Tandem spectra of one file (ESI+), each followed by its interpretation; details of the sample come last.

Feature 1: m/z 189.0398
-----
{85.0290, 77} (C4H5O2+ (loss of C3H4O4))
{87.0446, 918} (C4H7O2+ (loss of C3H2O4))
{105.9632, 66}
{111.0081, 248} (C5H3O3+ (loss of C2H6O3))
{116.9662, 42}
{129.0181, 50} (C5H5O4+ (loss of C2H4O2))
{130.0864, 381}
{139.0027, 1000}
{139.9824, 70}
{140.0059, 88}
{146.0599, 56}
{147.0328, 35}
{155.0465, 180}
{157.0133, 505} (C6H5O5+ (loss of CH4O))
{158.0164, 51}
{158.9966, 32}
{164.0520, 78}
{165.0434, 52}
{167.9771, 131}
{176.0519, 102}
{177.0074, 41}
-----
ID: Ion C7H9O6+, likely [M+H]+ of C7H8O6; structure open. tR 0.7 min.
Possible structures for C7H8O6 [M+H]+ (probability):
  2-(2-methoxy-2-oxoethylidene)butanedioic acid, COC(=O)C=C(CC(=O)O)C(=O)O: 26%
  3-(methoxycarbonyl)pent-2-enedioic acid, COC(=O)C(=CC(=O)O)CC(=O)O: 13%
  not listed: 61%

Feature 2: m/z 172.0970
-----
{75.0448, 39}
{81.0342, 56} (C5H5O+ (loss of C3H9NO2))
{86.0606, 35}
{87.0447, 609} (C4H7O2+ (loss of C4H7NO))
{89.0715, 68}
{90.9038, 35}
{100.1126, 1000} (C6H14N+ (loss of C2O3))
{109.0288, 38}
{111.0084, 61}
{111.0457, 85}
{112.0761, 383} (C6H10NO+ (loss of C2H4O2))
{113.0614, 75}
{122.0604, 55} (C7H8NO+ (loss of CH6O2))
{125.0012, 39}
{128.1436, 621}
{128.9527, 41}
{129.0549, 43} (C6H9O3+ (loss of C2H5N))
{130.0865, 47} (C6H12NO2+ (loss of C2H2O))
{130.9684, 41}
{139.0028, 81}
{140.0711, 43} (C7H10NO2+ (loss of CH4O))
{146.9615, 35}
{148.9771, 93}
{149.9405, 73}
{153.0205, 37}
{154.0887, 38}
{155.0725, 71}
{172.0969, 192} (C8H14NO3+ precursor)
-----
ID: Ion formula C8H14NO3+; adduct and structure open. tR 0.5 min.

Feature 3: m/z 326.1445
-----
{81.0347, 133}
{85.0290, 806} (C4H5O2+)
{87.0082, 253} (C3H3O3+)
{89.0612, 226}
{97.0290, 354} (C5H5O2+)
{99.0453, 97}
{105.0187, 1000} (C3H5O4+)
{106.0229, 36}
{109.0287, 294} (C6H5O2+)
{127.0391, 880} (C6H7O3+ (loss of C6H17NO6))
{128.0435, 57}
{133.0877, 153}
{145.0494, 324} (C6H9O4+ (loss of C6H15NO5))
{148.0396, 308}
{149.0256, 113}
{159.0304, 56}
{164.0361, 32}
{166.0517, 93}
{166.0889, 211}
{190.0517, 31}
{200.9708, 31}
{218.9834, 143}
{231.0503, 293} (C9H11O7+ (loss of C3H13NO2))
{249.0634, 87}
{283.1799, 226}
-----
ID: Ion formula C12H24NO9+; adduct and structure open. tR 0.7 min.

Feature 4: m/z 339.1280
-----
{81.0342, 191} (C5H5O+)
{85.0290, 1000} (C4H5O2+)
{87.0083, 453} (C3H3O3+)
{97.0288, 302} (C5H5O2+)
{99.0445, 177} (C5H7O2+)
{101.0602, 189} (C5H9O2+)
{105.0187, 840} (C3H5O4+)
{109.0288, 331} (C6H5O2+)
{127.0392, 982} (C6H7O3+)
{128.0441, 77}
{129.0198, 47}
{145.0496, 163} (C6H9O4+ (loss of C7H14O6))
{159.0311, 62}
{164.0731, 60}
{181.0888, 65}
{199.0984, 41}
{213.0425, 49}
{231.0500, 162}
{285.1021, 80}
{303.1109, 58}
-----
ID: Ion C13H23O10+, likely [M+H]+ of C13H22O10; structure open. tR 0.8 min.

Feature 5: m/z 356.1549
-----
{81.0349, 151}
{85.0290, 676} (C4H5O2+)
{87.0083, 229} (C3H3O3+)
{97.0289, 286} (C5H5O2+)
{99.0446, 135} (C5H7O2+)
{101.0601, 117} (C5H9O2+)
{105.0187, 765} (C3H5O4+)
{109.0288, 220} (C6H5O2+)
{110.0604, 102}
{127.0392, 1000} (C6H7O3+)
{128.0442, 67}
{135.0457, 54}
{136.0775, 71}
{145.0516, 236}
{159.0309, 63}
{163.0390, 667} (C9H7O3+ (loss of C4H19NO7))
{164.0425, 241}
{164.0705, 652} (C9H10NO2+ (loss of C4H16O8))
{165.0743, 158}
{181.0881, 75}
{182.0813, 662} (C9H12NO3+ (loss of C4H14O7))
{183.0851, 167}
{199.0995, 73}
{213.0416, 50}
{231.0499, 302}
{249.0632, 49}
{285.1017, 107}
{303.1075, 270} (C13H19O8+ (loss of 2 H2O + NH3))
-----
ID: Ion formula C13H26NO10+; adduct and structure open. tR 0.7 min.

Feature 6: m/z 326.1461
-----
{81.0347, 51}
{85.0290, 865} (C4H5O2+)
{87.0083, 294} (C3H3O3+)
{89.0604, 204} (C4H9O2+)
{97.0288, 392} (C5H5O2+)
{99.0455, 131}
{105.0187, 969} (C3H5O4+)
{108.0455, 37}
{109.0289, 256} (C6H5O2+)
{127.0391, 1000} (C6H7O3+ (loss of C6H17NO6))
{133.0871, 68} (C6H13O3+ (loss of C6H11NO6))
{145.0497, 320} (C6H9O4+ (loss of C6H15NO5))
{148.0416, 136}
{159.0304, 60}
{164.0357, 53}
{166.0522, 41}
{166.0886, 153}
{231.0538, 335}
{249.0637, 42}
{283.1806, 194}
-----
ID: Ion C12H24NO9+, likely [M+NH4]+ of C12H20O9; structure open. Class: Organooxygen compounds. tR 0.9 min.
Possible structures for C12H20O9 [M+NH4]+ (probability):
  CC(C)OC1OC(COC(=O)CC(=O)O)C(O)C(O)C1O (in silico): 15%
  CCCOC1OC(COC(=O)CC(=O)O)C(O)C(O)C1O (in silico): 7%
  not listed: 78%

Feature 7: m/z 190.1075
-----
{87.0446, 1000} (C4H7O2+ (loss of C4H9NO2))
{88.0479, 49}
{88.0763, 38}
{98.9757, 38}
{101.0602, 33}
{105.9633, 85}
{116.9679, 85}
{116.9874, 39}
{130.0864, 590} (C6H12NO2+ (loss of C2H4O2))
{131.0899, 45}
{136.0411, 43}
{139.9822, 146}
{146.0599, 43}
{164.0341, 85}
{167.9771, 237}
{190.1073, 92} (C8H16NO4+ precursor)
-----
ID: Ion formula C8H16NO4+; adduct and structure open. Class: Carboxylic acids and derivatives. tR 0.9 min.

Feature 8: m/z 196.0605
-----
{93.0714, 16}
{95.0505, 28}
{95.0865, 18}
{107.0863, 15}
{109.1028, 17}
{122.0616, 22}
{123.0455, 21}
{133.1032, 18}
{135.0333, 16}
{136.0410, 25}
{137.0491, 190}
{139.0642, 19}
{140.0724, 62}
{150.0551, 342} (C8H8NO2+ (loss of CH2O2))
{155.0591, 17}
{164.0355, 17}
{178.0500, 480} (C9H8NO3+ (loss of H2O))
{179.0560, 65}
{179.1085, 21}
{181.0371, 141} (C8H7NO4+•)
{196.0606, 1000} (C9H10NO4+ precursor)
-----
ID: Ion C9H10NO4+, likely [M+H]+ of C9H9NO4; structure open. tR 0.4 min.
Possible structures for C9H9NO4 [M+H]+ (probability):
  2-Hydroxy-7-methoxy-2H-1,4-benzoxazin-3(4H)-one, COc1ccc2c(c1)OC(O)C(=O)N2: 37%
  not listed: 63%

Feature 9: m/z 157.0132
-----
{97.0081, 93}
{106.9923, 94}
{111.0080, 1000} (C5H3O3+ (loss of CH2O2))
{112.0114, 64}
{125.0027, 267}
{125.9610, 32}
{128.9509, 134}
{129.0183, 221} (C5H5O4+ (loss of CO))
{135.9455, 73}
{138.0550, 100}
{139.0026, 779}
{140.0058, 79}
{146.9613, 108}
{153.9559, 54}
{157.0133, 57} (C6H5O5+ precursor)
-----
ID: Ion formula C6H5O5+; adduct and structure open. tR 0.8 min.
Possible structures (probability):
  Citric acid, O=C(O)CC(O)(CC(=O)O)C(=O)O as [M+H-2H2O]+: 30%
  2-(2,5-dioxofuran-3-yl)acetic acid, O=C(O)CC1=CC(=O)OC1=O as [M+H]+: 17%
  2,6-dioxo-3H-pyran-5-carboxylic acid, O=C1CC=C(C(=O)O)C(=O)O1 as [M+H]+: 9%
  O=C1C=C(C(=O)O)CC(=O)O1 as [M+H]+: 8%
  2-(3-hydroxy-5-oxofuran-2-ylidene)acetic acid, O=C(O)C=C1OC(=O)C=C1O as [M+H]+: 3%
  not listed: 33%

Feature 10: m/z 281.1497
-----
{107.0495, 18} (C7H7O+ (loss of C7H14N2O3))
{133.0650, 10} (C9H9O+ (loss of C5H12N2O3))
{134.0601, 84} (C8H8NO+ (loss of C6H13NO3))
{139.0029, 12}
{148.0759, 12} (C9H10NO+ (loss of C5H11NO3))
{157.0134, 9}
{176.0706, 35} (C10H10NO2+ (loss of C4H11NO2))
{235.1440, 241} (C13H19N2O2+ (loss of CH2O2))
{236.1474, 42}
{281.1495, 1000} (C14H21N2O4+ precursor)
-----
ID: Ion formula probably C14H21N2O4+. Class: Carboxylic acids and derivatives. tR 0.7 min.
Possible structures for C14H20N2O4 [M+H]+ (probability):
  CCC(C)C(N=Cc1c(CO)cnc(C)c1O)C(=O)O: 17%
  Val-Tyr, CC(C)C(N)C(=O)NC(Cc1ccc(O)cc1)C(=O)O: 3%
  not listed: 80%

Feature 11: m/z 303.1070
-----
{81.0341, 153} (C5H5O+)
{85.0290, 134} (C4H5O2+)
{97.0290, 77} (C5H5O2+)
{99.0445, 132} (C5H7O2+)
{101.0602, 1000} (C5H9O2+)
{102.0645, 51}
{102.0917, 97}
{109.0300, 95}
{111.0457, 64}
{127.0407, 161}
{142.0865, 92}
{143.0357, 49}
{145.0513, 34}
{181.0887, 60}
{184.0970, 62}
{199.0995, 53}
{213.0393, 138} (C9H9O6+ (loss of C4H10O2))
{231.0532, 51}
{285.0968, 118} (C13H17O7+ (loss of H2O))
{303.1053, 456} (C13H19O8+ precursor)
-----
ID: Ion formula C13H19O8+; adduct and structure open. Another ion of the same compound would help confirm this. tR 0.8 min.

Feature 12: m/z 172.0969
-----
{83.0498, 98} (C5H7O+ (loss of C3H7NO2))
{84.9611, 37}
{85.0298, 32}
{87.0446, 1000} (C4H7O2+ (loss of C4H7NO))
{88.0489, 38}
{89.0715, 116}
{100.1125, 141} (C6H14N+ (loss of C2O3))
{101.0602, 123} (C5H9O2+ (loss of C3H5NO))
{107.9520, 36}
{111.0444, 211} (C6H7O2+ (loss of C2H7NO))
{113.0613, 36}
{125.9631, 56}
{127.0770, 31}
{128.1452, 86}
{129.0549, 137} (C6H9O3+ (loss of C2H5N))
{130.9665, 88}
{148.9771, 217}
{149.9424, 42}
{150.0161, 35}
{155.0702, 217} (C8H11O3+ (loss of NH3))
{172.0969, 255} (C8H14NO3+ precursor)
-----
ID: Ion formula C8H14NO3+; adduct and structure open. tR 0.9 min.

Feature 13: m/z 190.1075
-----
{87.0447, 1000} (C4H7O2+ (loss of C4H9NO2))
{88.0490, 43}
{88.0763, 51} (C4H10NO+ (loss of C4H6O3))
{101.0613, 43}
{105.9646, 104}
{116.9678, 89}
{116.9877, 36}
{130.0865, 586} (C6H12NO2+ (loss of C2H4O2))
{131.0898, 47}
{139.0027, 98}
{139.9822, 134}
{140.0076, 33}
{146.0601, 38}
{155.0468, 49}
{157.0131, 56}
{158.9965, 44}
{164.0365, 52}
{167.9771, 242}
{190.1075, 93} (C8H16NO4+ precursor)
-----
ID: Ion formula C8H16NO4+; adduct and structure open. Class: Carboxylic acids and derivatives. tR 0.8 min.

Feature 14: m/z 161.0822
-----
{79.0297, 137} (C4H3N2+ (loss of C4H6N2))
{80.0509, 31}
{92.0501, 95} (C6H6N+ (loss of C2H3N3))
{93.0452, 564} (C5H5N2+ (loss of C3H4N2))
{94.0416, 31}
{94.0540, 38}
{95.0608, 178} (C5H7N2+ (loss of C3H2N2))
{96.0449, 234}
{97.0300, 38}
{99.0093, 32}
{105.0463, 44}
{107.0609, 55} (C6H7N2+ (loss of C2H2N2))
{108.0563, 82} (C5H6N3+ (loss of C3H3N))
{110.0618, 31}
{111.0557, 101}
{113.0236, 65}
{119.0607, 225} (C7H7N2+ (loss of CH2N2))
{120.0559, 909} (C6H6N3+ (loss of C2H3N))
{121.0644, 261} (C6H7N3+•)
{134.0731, 169}
{136.0524, 45}
{144.0575, 38}
{161.0822, 1000} (C8H9N4+ precursor)
-----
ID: Ion formula C8H9N4+; adduct and structure open. tR 0.5 min.

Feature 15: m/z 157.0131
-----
{97.0081, 60}
{106.9923, 57}
{111.0080, 1000} (C5H3O3+ (loss of CH2O2))
{112.0113, 72}
{112.0760, 66}
{125.0027, 146}
{125.9612, 33}
{128.9509, 120}
{129.0184, 204} (C5H5O4+ (loss of CO))
{135.9455, 50}
{138.0550, 44}
{139.0026, 793}
{140.0060, 65}
{140.0706, 34}
{146.9613, 98}
{153.9561, 55}
{157.0132, 66} (C6H5O5+ precursor)
-----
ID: Ion formula C6H5O5+; adduct and structure open. tR 0.6 min.
Possible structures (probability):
  Citric acid, O=C(O)CC(O)(CC(=O)O)C(=O)O as [M+H-2H2O]+: 30%
  2-(2,5-dioxofuran-3-yl)acetic acid, O=C(O)CC1=CC(=O)OC1=O as [M+H]+: 17%
  2,6-dioxo-3H-pyran-5-carboxylic acid, O=C1CC=C(C(=O)O)C(=O)O1 as [M+H]+: 9%
  O=C1C=C(C(=O)O)CC(=O)O1 as [M+H]+: 8%
  2-(3-hydroxy-5-oxofuran-2-ylidene)acetic acid, O=C(O)C=C1OC(=O)C=C1O as [M+H]+: 3%
  not listed: 33%

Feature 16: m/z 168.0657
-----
{79.0557, 221}
{81.0706, 203} (C6H9+ (loss of C2HNO3))
{84.9603, 334}
{94.0658, 146} (C6H8N+ (loss of C2H2O3))
{95.0508, 154}
{96.0459, 98}
{97.0664, 114}
{102.9717, 107}
{105.9647, 106}
{109.0654, 178} (C7H9O+ (loss of CHNO2))
{110.0605, 558} (C6H8NO+ (loss of C2H2O2))
{111.0446, 135} (C6H7O2+ (loss of C2H3NO))
{112.0760, 226} (C6H10NO+ (loss of C2O2))
{116.9679, 202}
{121.0846, 133}
{122.0603, 356} (C7H8NO+ (loss of CH2O2))
{123.0445, 181} (C7H7O2+ (loss of CH3NO))
{123.0820, 92}
{124.0760, 162} (C7H10NO+ (loss of CO2))
{125.0614, 119}
{136.0411, 81}
{139.9822, 195}
{140.0707, 573} (C7H10NO2+ (loss of CO))
{141.0553, 173} (C7H9O3+ (loss of HCN))
{150.0572, 170}
{152.0705, 186}
{158.9988, 76}
{168.0657, 1000} (C8H10NO3+ precursor)
-----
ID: Ion formula C8H10NO3+; adduct and structure open. tR 0.7 min.

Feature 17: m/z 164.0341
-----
{108.0447, 40}
{116.9665, 69}
{135.0443, 65}
{136.0394, 1000} (C7H6NO2+ (loss of CO))
{137.0428, 100}
{139.9821, 140}
{145.0285, 42}
{147.0441, 45}
{164.0337, 209} (C8H6NO3+ precursor)
-----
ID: Ion formula C8H6NO3+; adduct and structure open. tR 0.9 min.
Possible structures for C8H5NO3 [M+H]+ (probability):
  6-hydroxy-1,3-benzoxazole-2-carbaldehyde, O=Cc1nc2ccc(O)cc2o1: 24%
  5-hydroxy-1,3-benzoxazole-2-carbaldehyde, O=Cc1nc2cc(O)ccc2o1: 12%
  not listed: 64%

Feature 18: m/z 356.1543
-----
{81.0349, 78}
{85.0290, 337} (C4H5O2+)
{87.0082, 123} (C3H3O3+)
{97.0300, 174}
{99.0456, 64}
{101.0611, 67}
{105.0187, 331} (C3H5O4+)
{109.0300, 123}
{127.0392, 520} (C6H7O3+)
{135.0458, 78}
{145.0302, 86}
{145.0497, 161} (C6H9O4+)
{163.0390, 1000} (C9H7O3+ (loss of C4H19NO7))
{164.0425, 388}
{164.0707, 239} (C9H10NO2+ (loss of C4H16O8))
{165.0765, 67}
{182.0811, 266} (C9H12NO3+ (loss of C4H14O7))
{183.0872, 62}
{199.0989, 31}
{231.0498, 213}
{249.0652, 71}
{303.1070, 121} (C13H19O8+ (loss of 2 H2O + NH3))
-----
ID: Ion formula C13H26NO10+; adduct and structure open. tR 0.9 min.

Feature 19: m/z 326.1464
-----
{81.0346, 116} (C5H5O+)
{85.0299, 748}
{87.0083, 255} (C3H3O3+)
{89.0561, 46}
{89.0603, 249} (C4H9O2+)
{97.0289, 331} (C5H5O2+)
{99.0452, 123}
{105.0187, 1000} (C3H5O4+)
{105.0713, 34}
{109.0289, 279} (C6H5O2+)
{122.0978, 44}
{127.0392, 919} (C6H7O3+ (loss of C6H17NO6))
{128.0440, 42}
{133.0876, 135}
{145.0497, 293} (C6H9O4+ (loss of C6H15NO5))
{148.0414, 130}
{159.0303, 66}
{166.0864, 239} (C9H12NO2+ (loss of C3H12O7))
{177.1141, 41}
{190.0523, 37}
{200.9711, 34}
{217.9856, 33}
{218.9833, 270}
{231.0500, 262} (C9H11O7+ (loss of C3H13NO2))
{240.1922, 36}
{249.0630, 106}
{283.1794, 155}
-----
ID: Ion formula C12H24NO9+; adduct and structure open. tR 0.8 min.

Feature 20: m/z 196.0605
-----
{81.0712, 16}
{95.0505, 26}
{95.0871, 24}
{107.0866, 18}
{109.1022, 16}
{121.1027, 16}
{122.0618, 73}
{123.0454, 45}
{133.1022, 18}
{136.0406, 22}
{137.0474, 204} (C7H7NO2+•)
{139.0642, 27}
{140.0710, 91} (C7H10NO2+ (loss of C2O2))
{150.0550, 296} (C8H8NO2+ (loss of CH2O2))
{151.0602, 49}
{155.0598, 24}
{170.0829, 27}
{178.0501, 528} (C9H8NO3+ (loss of H2O))
{179.0559, 59}
{179.1084, 46}
{181.0397, 146}
{196.0606, 1000} (C9H10NO4+ precursor)
-----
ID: Ion C9H10NO4+, likely [M+H]+ of C9H9NO4; structure open. tR 0.3 min.
Possible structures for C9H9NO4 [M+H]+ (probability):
  2-Hydroxy-7-methoxy-2H-1,4-benzoxazin-3(4H)-one, COc1ccc2c(c1)OC(O)C(=O)N2: 37%
  not listed: 63%

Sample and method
Source: Zea mays
Acquired on: Q-Exactive
This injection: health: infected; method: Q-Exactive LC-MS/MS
Dataset: 3D-Maize I
Repository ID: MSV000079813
